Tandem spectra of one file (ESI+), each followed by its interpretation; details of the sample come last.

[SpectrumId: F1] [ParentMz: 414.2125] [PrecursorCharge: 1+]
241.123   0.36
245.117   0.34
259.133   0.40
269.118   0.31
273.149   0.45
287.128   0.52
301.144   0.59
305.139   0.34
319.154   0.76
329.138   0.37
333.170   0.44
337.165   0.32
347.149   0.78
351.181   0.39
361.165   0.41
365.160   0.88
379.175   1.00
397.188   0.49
Likely formula C20H28O8 ([M+NH4]+, ion C20H32NO8+). Estimated probability 0.99. Observed at 7.5 min.
Fragment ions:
- 269.118 = C17H17O3+
- 273.149 = C17H21O3+
- 287.128 = C17H19O4+
- 301.144 = C18H21O4+
- 305.139 = C17H21O5+
- 319.154 = C18H23O5+ loss of C2H9NO3
- 329.138 = C19H21O5+ loss of CH11NO3
- 333.170 = C19H25O5+ loss of CH7NO3
- 337.165 = C18H25O6+ loss of C2H7NO2
- 347.149 = C19H23O6+ loss of CH9NO2
- 351.181 = C19H27O6+ loss of CH5NO2
- 361.165 = C20H25O6+ loss of 2 H2O + NH3
- 365.160 = C19H25O7+ loss of CH7NO
- 379.175 = C20H27O7+ loss of H2O + NH3

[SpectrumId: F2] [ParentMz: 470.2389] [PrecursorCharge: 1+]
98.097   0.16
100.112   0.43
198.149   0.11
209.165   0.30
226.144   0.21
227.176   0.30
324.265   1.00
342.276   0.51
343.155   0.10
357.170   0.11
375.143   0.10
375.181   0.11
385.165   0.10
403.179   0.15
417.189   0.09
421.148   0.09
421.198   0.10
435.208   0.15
The ion is C23H36NO9+. Estimated probability 1.00. Observed at 7.5 min.
Fragment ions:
- 198.149 = C11H20NO2+
- 226.144 = C12H20NO3+
- 343.155 = C20H23O5+
- 357.170 = C21H25O5+
- 375.143 = C20H23O7+ loss of C3H13NO2
- 375.181 = C21H27O6+ loss of C2H9NO3
- 385.165 = C22H25O6+ loss of CH11NO3

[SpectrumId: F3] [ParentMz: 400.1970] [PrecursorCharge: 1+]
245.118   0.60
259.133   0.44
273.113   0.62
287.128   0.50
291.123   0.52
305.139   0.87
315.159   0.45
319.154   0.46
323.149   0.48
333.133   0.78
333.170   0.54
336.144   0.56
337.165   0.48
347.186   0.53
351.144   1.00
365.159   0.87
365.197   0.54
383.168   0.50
The ion is C19H30NO8+. Estimated probability 1.00. Observed at 7.5 min.
Fragment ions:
- 259.133 = C16H19O3+
- 273.113 = C16H17O4+
- 287.128 = C17H19O4+
- 291.123 = C16H19O5+
- 305.139 = C17H21O5+ loss of C2H9NO3
- 319.154 = C18H23O5+ loss of CH7NO3
- 323.149 = C17H23O6+ loss of C2H7NO2
- 333.133 = C18H21O6+ loss of CH9NO2
- 336.144 = C17H22NO6+ loss of C2H8O2
- 337.165 = C18H25O6+ loss of CH5NO2
- 351.144 = C18H23O7+ loss of CH7NO
- 365.159 = C19H25O7+ loss of H2O + NH3

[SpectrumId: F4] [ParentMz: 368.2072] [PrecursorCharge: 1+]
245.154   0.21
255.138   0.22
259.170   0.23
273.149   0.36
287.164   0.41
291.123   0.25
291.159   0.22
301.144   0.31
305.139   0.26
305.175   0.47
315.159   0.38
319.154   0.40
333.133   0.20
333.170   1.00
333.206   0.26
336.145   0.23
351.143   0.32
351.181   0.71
Likely formula C19H26O6 ([M+NH4]+, ion C19H30NO6+). Estimated probability 0.97. Observed at 7.6 min.
Fragment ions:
- 245.154 = C16H21O2+
- 255.138 = C17H19O2+
- 259.170 = C17H23O2+
- 273.149 = C17H21O3+ loss of C2H9NO3
- 287.164 = C18H23O3+ loss of CH7NO3
- 291.123 = C16H19O5+ loss of C3H11NO
- 291.159 = C17H23O4+ loss of C2H7NO2
- 301.144 = C18H21O4+ loss of CH9NO2
- 305.139 = C17H21O5+ loss of C2H9NO
- 305.175 = C18H25O4+ loss of CH5NO2
- 315.159 = C19H23O4+ loss of 2 H2O + NH3
- 319.154 = C18H23O5+ loss of CH7NO
- 333.170 = C19H25O5+ loss of H2O + NH3
- 351.181 = C19H27O6+ loss of NH3

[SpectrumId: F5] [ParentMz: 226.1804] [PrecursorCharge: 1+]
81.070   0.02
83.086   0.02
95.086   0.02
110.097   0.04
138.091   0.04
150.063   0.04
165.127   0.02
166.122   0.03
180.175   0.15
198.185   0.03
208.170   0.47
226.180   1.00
Likely formula C13H23NO2 ([M+H]+, ion C13H24NO2+). Estimated probability 0.85. Observed at 7.6 min.
Fragment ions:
- 83.086 = C6H11+
- 110.097 = C7H12N+
- 138.091 = C8H12NO+ loss of C5H12O
- 166.122 = C10H16NO+ loss of C3H8O
- 180.175 = C12H22N+ loss of CH2O2
- 198.185 = C12H24NO+ loss of CO
- 208.170 = C13H22NO+ loss of H2O
- 226.180 = precursor

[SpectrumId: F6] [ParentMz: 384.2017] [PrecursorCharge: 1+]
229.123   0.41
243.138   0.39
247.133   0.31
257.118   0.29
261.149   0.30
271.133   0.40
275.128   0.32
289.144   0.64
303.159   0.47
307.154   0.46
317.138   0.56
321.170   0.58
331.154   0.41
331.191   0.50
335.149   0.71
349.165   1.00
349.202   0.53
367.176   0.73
Likely formula C19H26O7 ([M+NH4]+, ion C19H30NO7+). Estimated probability 0.99. Observed at 7.6 min.
Fragment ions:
- 243.138 = C16H19O2+
- 247.133 = C15H19O3+
- 257.118 = C16H17O3+
- 261.149 = C16H21O3+
- 271.133 = C17H19O3+
- 275.128 = C16H19O4+
- 289.144 = C17H21O4+ loss of C2H9NO3
- 303.159 = C18H23O4+ loss of CH7NO3
- 307.154 = C17H23O5+ loss of C2H7NO2
- 317.138 = C18H21O5+ loss of CH9NO2
- 321.170 = C18H25O5+ loss of CH5NO2
- 331.154 = C19H23O5+ loss of 2 H2O + NH3
- 335.149 = C18H23O6+ loss of CH7NO
- 349.165 = C19H25O6+ loss of H2O + NH3
- 367.176 = C19H27O7+ loss of NH3

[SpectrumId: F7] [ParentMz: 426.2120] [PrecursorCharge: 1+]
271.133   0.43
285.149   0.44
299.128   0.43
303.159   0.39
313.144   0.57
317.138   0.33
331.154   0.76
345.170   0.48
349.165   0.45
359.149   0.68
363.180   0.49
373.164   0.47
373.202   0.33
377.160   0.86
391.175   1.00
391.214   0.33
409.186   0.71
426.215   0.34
Likely formula C21H28O8 ([M+NH4]+, ion C21H32NO8+). Estimated probability 0.94. Observed at 7.6 min.
Fragment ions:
- 285.149 = C18H21O3+
- 299.128 = C18H19O4+
- 303.159 = C18H23O4+
- 313.144 = C19H21O4+
- 317.138 = C18H21O5+
- 331.154 = C19H23O5+ loss of C2H9NO3
- 345.170 = C20H25O5+ loss of CH7NO3
- 349.165 = C19H25O6+ loss of C2H7NO2
- 359.149 = C20H23O6+ loss of CH9NO2
- 363.180 = C20H27O6+ loss of CH5NO2
- 373.164 = C21H25O6+ loss of 2 H2O + NH3
- 377.160 = C20H25O7+ loss of CH7NO
- 391.175 = C21H27O7+ loss of H2O + NH3
- 409.186 = C21H29O8+ loss of NH3
- 426.215 = precursor

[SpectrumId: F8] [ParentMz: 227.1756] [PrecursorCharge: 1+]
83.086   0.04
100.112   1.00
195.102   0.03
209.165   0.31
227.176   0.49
The ion is C12H23N2O2+. Estimated probability 1.00. Observed at 7.6 min.
Fragment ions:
- 83.086 = C6H11+
- 100.112 = C6H14N+
- 209.165 = C12H21N2O+ loss of H2O
- 227.176 = precursor

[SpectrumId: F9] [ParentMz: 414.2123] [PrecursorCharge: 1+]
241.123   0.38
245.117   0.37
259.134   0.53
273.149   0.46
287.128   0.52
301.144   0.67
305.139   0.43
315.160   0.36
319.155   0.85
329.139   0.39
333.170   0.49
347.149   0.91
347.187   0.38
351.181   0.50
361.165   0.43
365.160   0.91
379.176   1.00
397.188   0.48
Likely formula C20H28O8 ([M+NH4]+, ion C20H32NO8+). Estimated probability 0.99. Observed at 7.6 min.
Fragment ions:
- 273.149 = C17H21O3+
- 287.128 = C17H19O4+
- 301.144 = C18H21O4+
- 305.139 = C17H21O5+
- 315.160 = C19H23O4+ loss of CH9NO4
- 319.155 = C18H23O5+ loss of C2H9NO3
- 329.139 = C19H21O5+ loss of CH11NO3
- 333.170 = C19H25O5+ loss of CH7NO3
- 347.149 = C19H23O6+ loss of CH9NO2
- 351.181 = C19H27O6+ loss of CH5NO2
- 361.165 = C20H25O6+ loss of 2 H2O + NH3
- 365.160 = C19H25O7+ loss of CH7NO
- 379.176 = C20H27O7+ loss of H2O + NH3

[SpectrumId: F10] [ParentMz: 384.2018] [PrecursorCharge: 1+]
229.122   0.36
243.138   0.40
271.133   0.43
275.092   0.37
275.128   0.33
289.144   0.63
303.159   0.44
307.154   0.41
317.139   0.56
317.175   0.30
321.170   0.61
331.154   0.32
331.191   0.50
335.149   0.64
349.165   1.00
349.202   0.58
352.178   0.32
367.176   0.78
The ion is C19H30NO7+. Estimated probability 1.00. Observed at 7.7 min.
Fragment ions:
- 243.138 = C16H19O2+
- 271.133 = C17H19O3+
- 275.128 = C16H19O4+
- 289.144 = C17H21O4+ loss of C2H9NO3
- 303.159 = C18H23O4+ loss of CH7NO3
- 307.154 = C17H23O5+ loss of C2H7NO2
- 317.139 = C18H21O5+ loss of CH9NO2
- 321.170 = C18H25O5+ loss of CH5NO2
- 331.154 = C19H23O5+ loss of 2 H2O + NH3
- 335.149 = C18H23O6+ loss of CH7NO
- 349.165 = C19H25O6+ loss of H2O + NH3
- 367.176 = C19H27O7+ loss of NH3

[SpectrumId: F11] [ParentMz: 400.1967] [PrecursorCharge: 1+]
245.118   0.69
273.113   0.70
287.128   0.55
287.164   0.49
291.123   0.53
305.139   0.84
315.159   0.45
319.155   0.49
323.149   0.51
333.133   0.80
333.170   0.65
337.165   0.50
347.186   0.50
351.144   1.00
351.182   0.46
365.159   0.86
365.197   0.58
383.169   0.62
The ion is C19H30NO8+. Estimated probability 1.00. Observed at 7.7 min.
Fragment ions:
- 273.113 = C16H17O4+
- 287.128 = C17H19O4+
- 287.164 = C18H23O3+
- 291.123 = C16H19O5+
- 305.139 = C17H21O5+ loss of C2H9NO3
- 319.155 = C18H23O5+ loss of CH7NO3
- 323.149 = C17H23O6+ loss of C2H7NO2
- 333.133 = C18H21O6+ loss of CH9NO2
- 337.165 = C18H25O6+ loss of CH5NO2
- 351.144 = C18H23O7+ loss of CH7NO
- 365.159 = C19H25O7+ loss of H2O + NH3

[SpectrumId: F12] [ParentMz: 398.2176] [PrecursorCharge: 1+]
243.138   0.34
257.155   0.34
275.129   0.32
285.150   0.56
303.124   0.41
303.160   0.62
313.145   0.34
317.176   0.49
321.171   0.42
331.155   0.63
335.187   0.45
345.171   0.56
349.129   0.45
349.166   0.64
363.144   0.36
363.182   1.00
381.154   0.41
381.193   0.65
Likely formula C20H28O7 ([M+NH4]+, ion C20H32NO7+). Estimated probability 0.98. Observed at 7.7 min.
Fragment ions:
- 257.155 = C17H21O2+
- 285.150 = C18H21O3+
- 303.160 = C18H23O4+ loss of C2H9NO3
- 313.145 = C19H21O4+ loss of CH11NO3
- 317.176 = C19H25O4+ loss of CH7NO3
- 331.155 = C19H23O5+ loss of CH9NO2
- 335.187 = C19H27O5+ loss of CH5NO2
- 345.171 = C20H25O5+ loss of 2 H2O + NH3
- 363.182 = C20H27O6+ loss of H2O + NH3

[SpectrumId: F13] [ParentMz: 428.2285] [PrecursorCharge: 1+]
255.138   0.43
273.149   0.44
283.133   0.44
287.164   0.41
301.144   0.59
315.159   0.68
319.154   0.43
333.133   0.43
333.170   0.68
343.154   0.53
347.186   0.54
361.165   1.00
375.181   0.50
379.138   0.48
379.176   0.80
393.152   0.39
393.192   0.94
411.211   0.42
Likely formula C21H30O8 ([M+NH4]+, ion C21H34NO8+). Estimated probability 0.94. Observed at 7.7 min.
Fragment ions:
- 283.133 = C18H19O3+
- 287.164 = C18H23O3+
- 301.144 = C18H21O4+
- 315.159 = C19H23O4+
- 319.154 = C18H23O5+
- 333.133 = C18H21O6+ loss of C3H13NO2
- 333.170 = C19H25O5+ loss of C2H9NO3
- 343.154 = C20H23O5+ loss of CH11NO3
- 347.186 = C20H27O5+ loss of CH7NO3
- 361.165 = C20H25O6+ loss of CH9NO2
- 375.181 = C21H27O6+ loss of 2 H2O + NH3
- 379.176 = C20H27O7+ loss of CH7NO
- 393.192 = C21H29O7+ loss of H2O + NH3

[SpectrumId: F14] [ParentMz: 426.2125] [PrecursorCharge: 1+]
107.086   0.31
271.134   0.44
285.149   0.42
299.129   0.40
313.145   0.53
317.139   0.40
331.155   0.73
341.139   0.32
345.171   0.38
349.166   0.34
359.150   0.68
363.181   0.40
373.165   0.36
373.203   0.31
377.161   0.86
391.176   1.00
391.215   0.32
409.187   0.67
Likely formula C21H28O8 ([M+NH4]+, ion C21H32NO8+). Estimated probability 0.96. Observed at 7.7 min.
Fragment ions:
- 107.086 = C8H11+
- 285.149 = C18H21O3+
- 299.129 = C18H19O4+
- 313.145 = C19H21O4+
- 317.139 = C18H21O5+
- 331.155 = C19H23O5+ loss of C2H9NO3
- 341.139 = C20H21O5+ loss of CH11NO3
- 345.171 = C20H25O5+ loss of CH7NO3
- 349.166 = C19H25O6+ loss of C2H7NO2
- 359.150 = C20H23O6+ loss of CH9NO2
- 363.181 = C20H27O6+ loss of CH5NO2
- 373.165 = C21H25O6+ loss of 2 H2O + NH3
- 377.161 = C20H25O7+ loss of CH7NO
- 391.176 = C21H27O7+ loss of H2O + NH3
- 409.187 = C21H29O8+ loss of NH3

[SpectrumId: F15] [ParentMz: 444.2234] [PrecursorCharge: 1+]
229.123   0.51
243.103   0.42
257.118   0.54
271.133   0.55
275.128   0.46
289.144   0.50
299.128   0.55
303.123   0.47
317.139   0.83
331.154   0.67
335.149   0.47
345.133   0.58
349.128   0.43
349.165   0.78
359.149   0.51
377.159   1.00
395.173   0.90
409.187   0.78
Likely formula C21H30O9 ([M+NH4]+, ion C21H34NO9+). Estimated probability 0.92. Observed at 7.7 min.
Fragment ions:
- 229.123 = C15H17O2+
- 243.103 = C15H15O3+
- 299.128 = C18H19O4+
- 317.139 = C18H21O5+
- 331.154 = C19H23O5+
- 335.149 = C18H23O6+
- 345.133 = C19H21O6+ loss of C2H13NO3
- 349.128 = C18H21O7+ loss of C3H13NO2
- 349.165 = C19H25O6+ loss of C2H9NO3
- 359.149 = C20H23O6+ loss of CH11NO3
- 377.159 = C20H25O7+ loss of CH9NO2
- 409.187 = C21H29O8+ loss of H2O + NH3

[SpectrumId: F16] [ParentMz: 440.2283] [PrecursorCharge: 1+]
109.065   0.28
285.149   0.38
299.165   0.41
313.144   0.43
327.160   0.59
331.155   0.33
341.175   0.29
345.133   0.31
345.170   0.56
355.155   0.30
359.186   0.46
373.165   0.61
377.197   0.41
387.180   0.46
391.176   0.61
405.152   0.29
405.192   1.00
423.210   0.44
Likely formula C22H30O8 ([M+NH4]+, ion C22H34NO8+). Estimated probability 0.98. Observed at 7.7 min.
Fragment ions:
- 109.065 = C7H9O+
- 299.165 = C19H23O3+
- 313.144 = C19H21O4+
- 327.160 = C20H23O4+
- 331.155 = C19H23O5+
- 341.175 = C21H25O4+ loss of CH9NO4
- 345.133 = C19H21O6+ loss of C3H13NO2
- 345.170 = C20H25O5+ loss of C2H9NO3
- 355.155 = C21H23O5+ loss of CH11NO3
- 359.186 = C21H27O5+ loss of CH7NO3
- 373.165 = C21H25O6+ loss of CH9NO2
- 377.197 = C21H29O6+ loss of CH5NO2
- 387.180 = C22H27O6+ loss of 2 H2O + NH3
- 391.176 = C21H27O7+ loss of CH7NO
- 405.192 = C22H29O7+ loss of H2O + NH3

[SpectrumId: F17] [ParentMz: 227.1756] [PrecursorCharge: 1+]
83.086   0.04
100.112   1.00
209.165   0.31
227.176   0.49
The ion is C12H23N2O2+. Estimated probability 1.00. Observed at 7.7 min.
Fragment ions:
- 83.086 = C6H11+
- 100.112 = C6H14N+
- 209.165 = C12H21N2O+ loss of H2O
- 227.176 = precursor

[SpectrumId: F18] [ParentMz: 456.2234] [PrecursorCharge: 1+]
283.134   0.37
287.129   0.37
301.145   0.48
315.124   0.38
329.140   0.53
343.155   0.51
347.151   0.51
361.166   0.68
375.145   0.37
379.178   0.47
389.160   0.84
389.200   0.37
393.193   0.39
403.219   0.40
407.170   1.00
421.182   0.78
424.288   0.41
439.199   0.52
The ion is C22H34NO9+. Estimated probability 1.00. Observed at 7.7 min.
Fragment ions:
- 329.140 = C19H21O5+
- 343.155 = C20H23O5+
- 361.166 = C20H25O6+ loss of C2H9NO3
- 375.145 = C20H23O7+ loss of C2H11NO2
- 389.160 = C21H25O7+ loss of CH9NO2
- 403.219 = C19H33NO8+•
- 407.170 = C21H27O8+ loss of CH7NO

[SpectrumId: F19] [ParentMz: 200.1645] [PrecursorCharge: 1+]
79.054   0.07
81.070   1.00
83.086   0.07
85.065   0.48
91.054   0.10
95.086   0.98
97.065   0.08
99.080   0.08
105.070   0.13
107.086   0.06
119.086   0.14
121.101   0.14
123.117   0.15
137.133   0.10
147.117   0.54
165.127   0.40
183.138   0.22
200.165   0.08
The ion is C11H22NO2+. Estimated probability 0.96. Observed at 7.8 min.
Fragment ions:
- 79.054 = C6H7+
- 81.070 = C6H9+
- 83.086 = C6H11+
- 85.065 = C5H9O+
- 91.054 = C7H7+
- 95.086 = C7H11+
- 97.065 = C6H9O+
- 99.080 = C6H11O+
- 105.070 = C8H9+ loss of C3H13NO2
- 107.086 = C8H11+ loss of C3H11NO2
- 119.086 = C9H11+ loss of C2H11NO2
- 121.101 = C9H13+ loss of C2H9NO2
- 123.117 = C9H15+ loss of C2H7NO2
- 137.133 = C10H17+ loss of CH5NO2
- 147.117 = C11H15+ loss of 2 H2O + NH3
- 165.127 = C11H17O+ loss of H2O + NH3
- 183.138 = C11H19O2+ loss of NH3
- 200.165 = precursor

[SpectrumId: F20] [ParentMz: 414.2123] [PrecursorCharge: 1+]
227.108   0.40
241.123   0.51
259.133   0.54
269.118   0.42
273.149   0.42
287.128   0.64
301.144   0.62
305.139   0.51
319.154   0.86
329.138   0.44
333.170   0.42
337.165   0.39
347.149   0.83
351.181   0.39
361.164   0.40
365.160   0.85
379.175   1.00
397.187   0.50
Likely formula C20H28O8 ([M+NH4]+, ion C20H32NO8+). Estimated probability 0.99. Observed at 7.8 min.
Fragment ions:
- 227.108 = C15H15O2+
- 269.118 = C17H17O3+
- 273.149 = C17H21O3+
- 287.128 = C17H19O4+
- 301.144 = C18H21O4+
- 305.139 = C17H21O5+
- 319.154 = C18H23O5+ loss of C2H9NO3
- 329.138 = C19H21O5+ loss of CH11NO3
- 333.170 = C19H25O5+ loss of CH7NO3
- 337.165 = C18H25O6+ loss of C2H7NO2
- 347.149 = C19H23O6+ loss of CH9NO2
- 351.181 = C19H27O6+ loss of CH5NO2
- 361.164 = C20H25O6+ loss of 2 H2O + NH3
- 365.160 = C19H25O7+ loss of CH7NO
- 379.175 = C20H27O7+ loss of H2O + NH3
- 397.187 = C20H29O8+ loss of NH3

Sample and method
Source given for the study: environmental samples
MS platform: Q Exactive
Study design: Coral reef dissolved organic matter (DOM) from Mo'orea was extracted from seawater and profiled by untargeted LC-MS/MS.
Material: seawater DOM (PPL extract)
Setting: coral reef, Mo'orea
Method: Q Exactive LC-MS/MS, PPL extract
Study: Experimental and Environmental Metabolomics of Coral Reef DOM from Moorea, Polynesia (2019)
